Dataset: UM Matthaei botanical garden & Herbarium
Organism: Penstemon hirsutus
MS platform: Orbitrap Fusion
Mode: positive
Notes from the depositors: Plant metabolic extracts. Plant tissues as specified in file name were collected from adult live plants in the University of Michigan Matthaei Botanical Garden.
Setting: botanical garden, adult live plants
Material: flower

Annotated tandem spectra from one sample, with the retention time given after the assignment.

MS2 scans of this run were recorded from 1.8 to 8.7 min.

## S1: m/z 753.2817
1. (56.0167 3)
2. (82.8776 4)
3. (85.0288 5) = C4H5O2+
4. (149.0603 4) = C9H9O2+
5. (153.0910 7) = C9H13O2+
6. (172.9604 4)
7. (179.0703 30) = C10H11O3+
8. (197.0811 100) = C10H13O4+
9. (215.0918 67) = C10H15O5+
10. (244.8201 5)
11. (334.1969 6)
12. (334.2347 9)
13. (334.2699 7)
14. (552.4729 4)
15. (622.6476 5)
16. (662.3145 5)
17. (746.3235 8)
Result: Ion formula C32H49O20+; adduct and structure open. Confidence 0.96. Retention time: 172 s.
Structure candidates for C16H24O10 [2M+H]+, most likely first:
loganic acid, CC1C(O)CC2C(C(=O)O)=COC(OC3OC(CO)C(O)C(O)C3O)C21: 0.30
Adoxosidic acid, O=C(O)C1=COC(OC2OC(CO)C(O)C(O)C2O)C2C(CO)CCC12: 0.15
not listed: 0.55

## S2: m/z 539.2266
1. (93.0701 8) = C7H9+
2. (107.0855 6) = C8H11+
3. (121.1010 8) = C9H13+
4. (137.0599 100) = C8H9O2+
5. (149.0965 4) = C10H13O+
6. (151.0749 6) = C9H11O2+
7. (161.0596 5) = C10H9O2+
8. (163.0756 21) = C10H11O2+
9. (179.0695 8)
10. (181.0856 7) = C10H13O3+
11. (193.0861 14) = C11H13O3+
12. (261.1121 5) = C15H17O4+
13. (349.1421 5)
14. (353.1359 4)
15. (367.1545 17) = C22H23O5+
16. (379.1515 7)
17. (397.1611 9)
18. (521.2160 5) = C30H33O8+ (H2O lost)
Result: Ion C30H35O9+, likely [M+H]+ of C30H34O9; structure open. Confidence 0.93. Retention time: 291 s.
Structure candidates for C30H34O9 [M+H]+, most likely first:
COc1cc(CC(CO)c2cc(CC3COC(=O)C3Cc3ccc(O)c(OC)c3)cc(OC)c2O)ccc1O (in silico): 0.06
Spathulatol, COc1cc(C2Oc3c(OC)cc4c(c3C2CO)C(c2ccc(O)c(OC)c2)C(CO)C(CO)C4)ccc1O: 0.05
not listed: 0.89

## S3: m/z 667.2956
1. (221.0787 7) = C10H14NaO4+
2. (367.1362 7) = C16H24NaO8+
3. (369.1522 15) = C16H26NaO8+
4. (549.2310 100) = C26H38NaO11+
5. (567.2416 8) = C26H40NaO12+
6. (667.2955 17) = C31H48NaO14+ (precursor)
Result: Ion C31H48NaO14+, likely [M+Na]+ of C31H48O14; structure open. Class: Prenol lipids. Confidence 0.99. Retention time: 288 s.

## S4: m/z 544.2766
1. (57.0344 3)
2. (79.0549 5) = C6H7+
3. (91.0551 3)
4. (93.0705 15) = C7H9+
5. (107.0860 17) = C8H11+
6. (117.0704 5) = C9H9+
7. (121.1015 42) = C9H13+
8. (133.0652 4)
9. (135.0806 28) = C9H11O+
10. (149.0963 19) = C10H13O+
11. (153.0912 7) = C9H13O2+
12. (163.0755 44) = C10H11O2+
13. (165.0911 3)
14. (167.1070 5) = C10H15O2+
15. (181.0861 100) = C10H13O3+
16. (197.0811 6) = C10H13O4+
17. (311.1646 13)
18. (329.1748 44)
Result: Ion C26H42NO11+, likely [M+NH4]+ of C26H38O11; structure open. Class: Prenol lipids. Confidence 1.00. Retention time: 307 s.

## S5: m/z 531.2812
1. (75.0447 6) = C3H7O2+
2. (79.0549 11) = C6H7+
3. (81.0706 16) = C6H9+
4. (91.0547 23) = C7H7+
5. (93.0704 60) = C7H9+
6. (95.0862 7) = C7H11+
7. (107.0860 33) = C8H11+
8. (109.0652 24) = C7H9O+
9. (109.1015 28) = C8H13+
10. (119.0858 28) = C9H11+
11. (121.1014 87) = C9H13+
12. (131.0857 26) = C10H11+
13. (137.0962 38) = C9H13O+
14. (139.1119 15) = C9H15O+
15. (149.0962 92) = C10H13O+
16. (167.1068 100) = C10H15O2+
17. (185.1174 80) = C10H17O3+
18. (333.2059 6) = C20H29O4+
Result: Ion formula C26H43O11+; adduct and structure open. Confidence 0.99. Retention time: 282 s.

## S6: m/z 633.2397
1. (79.0550 3)
2. (85.0291 3)
3. (93.0705 12) = C7H9+
4. (95.0861 3)
5. (97.0290 4) = C5H5O2+
6. (107.0861 10) = C8H11+
7. (121.1015 79) = C9H13+
8. (123.1170 5) = C9H15+
9. (125.0236 21) = C6H5O3+
10. (127.0390 4)
11. (139.1122 4)
12. (143.0341 100) = C6H7O4+
13. (147.0445 4)
14. (149.0963 24) = C10H13O+
15. (163.0394 4) = C9H7O3+
16. (167.1070 21) = C10H15O2+
17. (293.1383 9) = C16H21O5+
18. (311.1492 13) = C16H23O6+
Result: Ion formula C28H41O16+; adduct and structure open. Confidence 0.98. Retention time: 248 s.

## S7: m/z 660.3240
1. (107.0858 11) = C8H11+
2. (109.1015 6) = C8H13+
3. (117.0703 7) = C9H9+
4. (121.1015 5) = C9H13+
5. (135.0805 24) = C9H11O+
6. (137.0960 4) = C9H13O+
7. (145.0652 15) = C10H9O+
8. (147.0806 25) = C10H11O+
9. (153.0911 5) = C9H13O2+
10. (161.0600 5) = C10H9O2+
11. (163.0755 100) = C10H11O2+
12. (165.0913 9) = C10H13O2+
13. (181.0865 14) = C10H13O3+
14. (285.1254 4)
15. (327.1592 35) = C20H23O4+
16. (343.1544 7) = C20H23O5+
17. (345.1698 72) = C20H25O5+
18. (361.1635 19) = C20H25O6+
Result: Ion C31H50NO14+, likely [M+NH4]+ of C31H46O14; structure open. Confidence 0.98. Retention time: 307 s.

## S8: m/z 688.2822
1. (85.0291 4) = C4H5O2+
2. (93.0704 16) = C7H9+
3. (107.0859 11) = C8H11+
4. (119.0858 11) = C9H11+
5. (121.1015 100) = C9H13+
6. (123.1170 5) = C9H15+
7. (127.0394 5) = C6H7O3+
8. (149.0963 48) = C10H13O+
9. (163.0391 14) = C9H7O3+
10. (163.0754 4) = C10H11O2+
11. (167.1068 37) = C10H15O2+
12. (283.1293 9)
13. (293.1397 16) = C16H21O5+
14. (301.1426 4) = C18H21O4+
15. (311.1261 14)
16. (311.1514 16) = C19H21NO3+•
17. (329.1339 6) = C26H17+
18. (473.1808 13)
Result: Ion C31H46NO16+, likely [M+NH4]+ of C31H42O16; structure open. Confidence 0.98. Retention time: 278 s.

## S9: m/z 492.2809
1. (93.0704 2)
2. (119.0860 8) = C9H11+
3. (121.1014 2)
4. (135.0805 4)
5. (147.0806 15) = C10H11O+
6. (159.1169 3)
7. (165.0912 100) = C10H13O2+
8. (183.1017 62) = C10H15O3+
9. (210.1490 12) = C12H20NO2+
10. (311.1487 3)
Result: Ion C23H42NO10+; neutral C23H38O10, RDBE 5; structure open. Retention time: 238 s.

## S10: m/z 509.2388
1. (57.0343 4) = C3H5O+
2. (79.0549 4) = C6H7+
3. (91.0548 4) = C7H7+
4. (93.0705 12) = C7H9+
5. (105.0703 6) = C8H9+
6. (107.0496 7) = C7H7O+
7. (107.0860 6) = C8H11+
8. (117.0702 5) = C9H9+
9. (121.1015 67) = C9H13+
10. (127.0391 5) = C6H7O3+
11. (133.0651 8) = C9H9O+
12. (135.0807 7) = C9H11O+
13. (149.0963 100) = C10H13O+
14. (163.0755 67) = C10H11O2+
15. (167.1069 5) = C10H15O2+
16. (181.0861 18) = C10H13O3+
17. (329.1746 5) = C20H25O4+
18. (509.2388 5) = C26H37O10+ (precursor)
Result: Ion formula C26H37O10+; adduct and structure open. Confidence 0.99. Retention time: 276 s.

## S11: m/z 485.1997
1. (141.0523 2)
2. (185.0421 3)
3. (187.0579 10) = C6H12NaO5+
4. (221.0785 8) = C10H14NaO4+
5. (367.1365 100) = C16H24NaO8+
6. (385.1472 12) = C16H26NaO9+
7. (485.1982 32) = C21H34NaO11+ (precursor)
Result: Ion C21H34NaO11+, likely [M+Na]+ of C21H34O11; structure open. Class: Prenol lipids. Confidence 0.99. Retention time: 180 s.

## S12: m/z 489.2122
1. (57.0344 7) = C3H5O+
2. (79.0549 7) = C6H7+
3. (91.0549 4) = C7H7+
4. (93.0704 13) = C7H9+
5. (105.0703 6) = C8H9+
6. (107.0496 13) = C7H7O+
7. (107.0861 9) = C8H11+
8. (117.0702 6) = C9H9+
9. (121.1015 26) = C9H13+
10. (133.0651 12) = C9H9O+
11. (135.0806 6) = C9H11O+
12. (145.0652 4)
13. (147.0808 4)
14. (149.0961 11) = C10H13O+
15. (163.0755 100) = C10H11O2+
16. (181.0855 4) = C10H13O3+
17. (305.1016 4) = C16H17O6+
18. (323.1132 6) = C16H19O7+
Result: Ion formula C26H33O9+; adduct and structure open. Confidence 0.94. Retention time: 287 s.

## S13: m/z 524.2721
1. (107.0859 2)
2. (117.0703 3)
3. (127.0399 2)
4. (133.0650 2)
5. (135.0808 6) = C9H11O+
6. (145.0653 4)
7. (146.0694 2)
8. (163.0757 13) = C10H11O2+
9. (178.0866 16) = C10H12NO2+
10. (181.0861 100) = C10H13O3+
11. (199.0968 5) = C10H15O4+
12. (226.1437 4) = C12H20NO3+
13. (325.1296 3)
14. (343.1389 4)
15. (344.1858 4)
16. (406.2048 4)
17. (432.3441 2)
Result: Ion C23H42NO12+, likely [M+NH4]+ of C23H38O12; structure open. Class: Prenol lipids. Confidence 0.95. Retention time: 201 s.

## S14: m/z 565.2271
1. (203.0528 5) = C6H12NaO6+
2. (369.1522 18) = C16H26NaO8+
3. (547.2155 100) = C26H36NaO11+ (H2O lost)
4. (565.2255 58) = C26H38NaO12+ (precursor)
Result: Ion C26H38NaO12+, likely [M+Na]+ of C26H38O12; structure open. Confidence 0.95. Retention time: 299 s.

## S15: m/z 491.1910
1. (93.0704 20) = C7H9+
2. (107.0860 16) = C8H11+
3. (121.1015 100) = C9H13+
4. (123.1172 14) = C9H15+
5. (135.0805 11) = C9H11O+
6. (149.0963 72) = C10H13O+
7. (163.0391 26) = C9H7O3+
8. (163.0754 58) = C10H11O2+
9. (167.1068 33) = C10H15O2+
10. (177.0548 37) = C10H9O3+
11. (201.0912 16) = C13H13O2+
12. (229.0862 12) = C14H13O3+
13. (255.1381 11) = C17H19O2+
14. (283.1324 34) = C18H19O3+
15. (301.1431 12) = C18H21O4+
16. (311.1262 69)
17. (329.1370 16)
18. (473.1801 16) = C25H29O9+ (H2O lost)
Result: Ion formula C25H31O10+; adduct and structure open. Confidence 0.96. Retention time: 279 s.

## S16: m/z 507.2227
1. (79.0548 8) = C6H7+
2. (91.0549 7) = C7H7+
3. (93.0703 11) = C7H9+
4. (97.0291 7) = C5H5O2+
5. (107.0497 23) = C7H7O+
6. (107.0860 7) = C8H11+
7. (117.0702 9) = C9H9+
8. (121.1016 25) = C9H13+
9. (133.0649 21) = C9H9O+
10. (135.0805 12) = C9H11O+
11. (149.0961 18) = C10H13O+
12. (163.0390 7) = C9H7O3+
13. (163.0755 100) = C10H11O2+
14. (165.0912 13) = C10H13O2+
15. (181.0864 20) = C10H13O3+
16. (345.0969 21) = C18H17O7+
17. (489.2155 8)
18. (507.2209 44) = C26H35O10+ (precursor)
Result: Ion formula C26H35O10+; adduct and structure open. Confidence 0.96. Retention time: 271 s.

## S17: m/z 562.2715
1. (69.0342 16) = C4H5O+
2. (82.9168 10)
3. (85.0291 29) = C4H5O2+
4. (87.0447 14) = C4H7O2+
5. (97.0290 37) = C5H5O2+
6. (115.0394 91) = C5H7O3+
7. (127.0390 19) = C6H7O3+
8. (133.0497 100) = C5H9O4+
9. (145.0499 64) = C6H9O4+
10. (163.0603 27) = C6H11O5+
11. (295.1005 12) = C21H13NO+•
12. (317.9551 9)
13. (334.2584 10) = C17H36NO5+
14. (334.2970 18) = C18H40NO4+
15. (334.3342 11)
16. (339.7928 7)
Result: Ion C22H44NO15+, likely [M+NH4]+ of C22H40O15; structure open. Confidence 0.96. Retention time: 221 s.

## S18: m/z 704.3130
1. (93.0705 6) = C7H9+
2. (107.0498 4)
3. (107.0858 4)
4. (121.1016 19) = C9H13+
5. (149.0965 6) = C10H13O+
6. (163.0754 4) = C10H11O2+
7. (167.1068 11) = C10H15O2+
8. (175.0756 10) = C11H11O2+
9. (193.0859 4) = C11H13O3+
10. (221.0812 17) = C12H13O4+
11. (259.0970 4) = C15H15O4+
12. (263.0916 6) = C14H15O5+
13. (277.1077 8) = C15H17O5+
14. (287.0918 10) = C16H15O5+
15. (305.1022 76) = C16H17O6+
16. (323.1127 100) = C16H19O7+
17. (471.2016 6)
18. (489.2140 12)
Result: Ion C32H50NO16+, likely [M+NH4]+ of C32H46O16; structure open. Confidence 0.99. Retention time: 290 s.

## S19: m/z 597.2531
1. (163.0758 1)
2. (203.0527 1)
3. (255.0325 1)
4. (273.0428 1)
5. (303.0500 2) = C15H11O7+
6. (367.1375 5)
7. (369.1509 1)
8. (385.1458 2) = C16H26NaO9+
9. (387.1777 2) = C20H28NaO6+
10. (391.2085 5) = C20H32NaO6+
11. (399.1628 7) = C17H28NaO9+
12. (405.1888 4) = C20H30NaO7+
13. (417.0843 1)
14. (435.1992 37) = C21H32NaO8+
15. (547.2141 8)
16. (565.2258 14) = C26H38NaO12+ (CH4O lost)
17. (579.2382 3)
18. (597.2524 100) = C27H42NaO13+ (precursor)
Result: Ion C27H42NaO13+, likely [M+Na]+ of C27H42O13; structure open. Confidence 0.96. Retention time: 286 s.

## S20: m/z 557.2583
1. (131.0493 3) = C9H7O+
2. (132.0533 2)
3. (137.0599 3) = C8H9O2+
4. (138.0632 1)
5. (161.0599 3) = C10H9O2+
6. (162.0629 1)
7. (163.0751 3) = C10H11O2+
8. (164.0790 2)
9. (175.1481 2) = C13H19+
10. (179.0698 2) = C10H11O3+
11. (187.0754 1) = C12H11O2+
12. (189.0913 1) = C12H13O2+
13. (203.0528 17) = C6H12NaO6+
14. (310.1161 1)
15. (312.1327 1)
16. (377.1932 17) = C19H30NaO6+
17. (379.2083 2) = C19H32NaO6+
18. (557.2574 100) = C25H42NaO12+ (precursor)
Result: Ion C25H42NaO12+, likely [M+Na]+ of C25H42O12; structure open. Confidence 0.95. Retention time: 231 s.
Structure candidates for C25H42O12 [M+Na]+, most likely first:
CC1=C(C=CC(C)OC2OC(CO)C(O)C(O)C2O)C(C)(C)CC(OC2OC(CO)C(O)C(O)C2O)C1: 0.36
not listed: 0.64

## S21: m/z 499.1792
1. (141.0525 16) = C5H10NaO3+
2. (199.0213 2)
3. (201.0364 6) = C6H10NaO6+
4. (221.0786 25) = C10H14NaO4+
5. (321.1307 4) = C15H22NaO6+
6. (381.1158 100) = C16H22NaO9+
7. (399.1272 6) = C16H24NaO10+
8. (499.1756 24) = C21H32NaO12+ (precursor)
Result: Ion C21H32NaO12+, likely [M+Na]+ of C21H32O12; structure open. Class: Prenol lipids. Confidence 0.99. Retention time: 213 s.

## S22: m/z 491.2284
1. (57.0344 6) = C3H5O+
2. (79.0549 5) = C6H7+
3. (85.0290 6) = C4H5O2+
4. (91.0548 5) = C7H7+
5. (93.0704 14) = C7H9+
6. (105.0704 5) = C8H9+
7. (107.0495 7) = C7H7O+
8. (107.0859 5) = C8H11+
9. (117.0702 6) = C9H9+
10. (121.1015 22) = C9H13+
11. (127.0392 6) = C6H7O3+
12. (133.0650 11) = C9H9O+
13. (135.0806 6) = C9H11O+
14. (149.0963 17) = C10H13O+
15. (163.0755 100) = C10H11O2+
16. (181.0859 5) = C10H13O3+
17. (325.1306 3)
18. (491.2282 22) = C26H35O9+ (precursor)
Result: Ion formula C26H35O9+; adduct and structure open. Confidence 0.91. Retention time: 275 s.

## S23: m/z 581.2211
1. (135.0802 1)
2. (199.0203 1)
3. (207.0995 2) = C10H16NaO3+
4. (234.1491 3)
5. (235.1520 3)
6. (283.0842 1)
7. (287.0541 1)
8. (365.1207 2) = C16H22NaO8+
9. (369.1665 7) = C20H26NaO5+
10. (385.1155 2) = C17H21O10+
11. (387.1779 34) = C20H28NaO6+
12. (401.1417 2) = C16H26NaO10+
13. (443.1372 1)
14. (519.2186 1)
15. (545.1996 17)
16. (549.2311 7)
17. (563.2087 8) = C26H36NaO12+ (H2O lost)
18. (581.2189 100) = C26H38NaO13+ (precursor)
Result: Ion C26H38NaO13+, likely [M+Na]+ of C26H38O13; structure open. Confidence 0.93. Retention time: 300 s.

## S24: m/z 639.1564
1. (85.0289 2)
2. (292.1547 11)
3. (293.1578 11)
4. (301.0709 100) = C16H13O6+
5. (477.1027 5) = C22H21O12+
Result: Ion C28H31O17+, likely [M+H]+ of C28H30O17; structure open. Class: Flavonoids. Confidence 0.96. Retention time: 271 s.

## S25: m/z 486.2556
1. (71.0862 3)
2. (85.0290 24) = C4H5O2+
3. (97.0290 5) = C5H5O2+
4. (99.0810 8) = C6H11O+
5. (127.0393 9) = C6H7O3+
6. (127.1120 12) = C8H15O+
7. (145.0497 24) = C6H9O4+
8. (145.1225 100) = C8H17O2+
9. (163.0604 7) = C6H11O5+
Result: Ion C20H40NO12+, likely [M+NH4]+ of C20H36O12; structure open. Class: Fatty Acyls. Confidence 0.99. Retention time: 262 s.

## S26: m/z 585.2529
1. (221.0788 3)
2. (285.0948 11) = C11H18NaO7+
3. (287.1105 26) = C11H20NaO7+
4. (369.1523 4) = C16H26NaO8+
5. (401.1456 2)
6. (467.1893 100) = C21H32NaO10+
7. (485.1996 8) = C21H34NaO11+
8. (567.2422 13) = C26H40NaO12+ (H2O lost)
9. (585.2518 83) = C26H42NaO13+ (precursor)
Result: Ion C26H42NaO13+, likely [M+Na]+ of C26H42O13; structure open. Class: Prenol lipids. Confidence 0.97. Retention time: 258 s.

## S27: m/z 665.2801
1. (187.0577 9) = C6H12NaO5+
2. (205.0838 2)
3. (335.1112 2)
4. (367.1518 3)
5. (369.1673 5) = C20H26NaO5+
6. (383.1482 3)
7. (385.1625 13) = C20H26NaO6+
8. (401.1581 3)
9. (547.2155 100) = C26H36NaO11+
10. (565.2264 6)
11. (665.2778 19) = C31H46NaO14+ (precursor)
Result: Ion C31H46NaO14+, likely [M+Na]+ of C31H46O14; structure open. Class: Prenol lipids. Confidence 0.98. Retention time: 307 s.

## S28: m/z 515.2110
1. (141.0526 3)
2. (199.0582 7) = C7H12NaO5+
3. (215.0529 4)
4. (217.0686 13) = C7H14NaO6+
5. (221.0788 16) = C10H14NaO4+
6. (321.1330 3)
7. (353.0632 2)
8. (365.1217 9) = C16H22NaO8+
9. (397.1473 100) = C17H26NaO9+
10. (415.1572 11) = C17H28NaO10+
11. (515.2119 44) = C22H36NaO12+ (precursor)
Result: Ion C22H36NaO12+, likely [M+Na]+ of C22H36O12; structure open. Class: Prenol lipids. Confidence 1.00. Retention time: 219 s.

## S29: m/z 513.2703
1. (79.0548 16) = C6H7+
2. (81.0704 16) = C6H9+
3. (91.0551 15) = C7H7+
4. (93.0705 63) = C7H9+
5. (95.0861 14) = C7H11+
6. (107.0861 36) = C8H11+
7. (109.0653 20) = C7H9O+
8. (109.1015 30) = C8H13+
9. (119.0858 29) = C9H11+
10. (121.1014 100) = C9H13+
11. (128.0708 28)
12. (131.0859 30) = C10H11+
13. (137.0962 38) = C9H13O+
14. (139.1118 18) = C9H15O+
15. (149.0963 85) = C10H13O+
16. (163.0752 19) = C10H11O2+
17. (167.1067 68) = C10H15O2+
18. (185.1175 41) = C10H17O3+
Result: Ion formula C26H41O10+; adduct and structure open. Confidence 1.00. Retention time: 283 s.
